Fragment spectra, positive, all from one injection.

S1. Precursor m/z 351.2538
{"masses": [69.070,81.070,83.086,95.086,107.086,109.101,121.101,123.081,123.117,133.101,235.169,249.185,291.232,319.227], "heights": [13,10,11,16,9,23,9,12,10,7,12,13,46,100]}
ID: Likely formula C21H34O4 ([M+H]+, ion C21H35O4+). Confidence 0.86. Elutes at 623 s.
Assigned peaks: 69.070 C5H9+ | 81.070 C6H9+ | 83.086 C6H11+ | 95.086 C7H11+ | 107.086 C8H11+ | 109.101 C8H13+ | 123.117 C9H15+ | 133.101 C10H13+ | 235.169 C15H23O2+ loss of C6H12O2 | 249.185 C16H25O2+ loss of C5H10O2 | 291.232 C19H31O2+ loss of C2H4O2 | 319.227 C20H31O3+ loss of CH4O

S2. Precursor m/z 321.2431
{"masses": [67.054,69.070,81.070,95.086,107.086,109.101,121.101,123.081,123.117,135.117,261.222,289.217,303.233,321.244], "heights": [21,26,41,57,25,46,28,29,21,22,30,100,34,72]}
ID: Composition C20H33O3+; not identified further. Confidence 1.00. Elutes at 626 s.
Assigned peaks: 67.054 C5H7+ | 69.070 C5H9+ | 81.070 C6H9+ | 95.086 C7H11+ | 107.086 C8H11+ | 109.101 C8H13+ | 123.117 C9H15+ loss of C11H18O3 | 135.117 C10H15+ loss of C10H18O3 | 261.222 C18H29O+ loss of C2H4O2 | 289.217 C19H29O2+ loss of CH4O | 303.233 C20H31O2+ loss of H2O | 321.244 C20H33O3+ precursor

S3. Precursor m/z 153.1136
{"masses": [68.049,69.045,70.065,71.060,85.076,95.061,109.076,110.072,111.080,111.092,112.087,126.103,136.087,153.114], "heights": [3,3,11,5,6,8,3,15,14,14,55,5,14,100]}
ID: Composition C7H13N4+; not identified further. Confidence 1.00. Elutes at 622 s.
Assigned peaks: 68.049 C4H6N+ loss of C3H7N3 | 69.045 C3H5N2+ loss of C4H8N2 | 70.065 C4H8N+ loss of C3H5N3 | 71.060 C3H7N2+ loss of C4H6N2 | 85.076 C4H9N2+ loss of C3H4N2 | 95.061 C5H7N2+ loss of C2H6N2 | 109.076 C6H9N2+ loss of CH4N2 | 110.072 C5H8N3+ loss of C2H5N | 111.092 C6H11N2+ loss of CH2N2 | 112.087 C5H10N3+ loss of C2H3N | 126.103 C6H12N3+ loss of HCN | 136.087 C7H10N3+ loss of NH3 | 153.114 C7H13N4+ precursor

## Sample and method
Listed for the study as a whole: environmental samples, Synechococcus
MS platform: Q Exactive
Study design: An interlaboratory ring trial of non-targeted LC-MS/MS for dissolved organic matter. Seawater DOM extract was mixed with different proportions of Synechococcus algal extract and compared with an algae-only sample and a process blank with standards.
Sample: method: positive mode, Q Exactive, MS2 DDA; material: marine DOM extract with 15 ug/mL algae extract added
Title: DOM LCMS Interlab Ring Trial - Lab 2
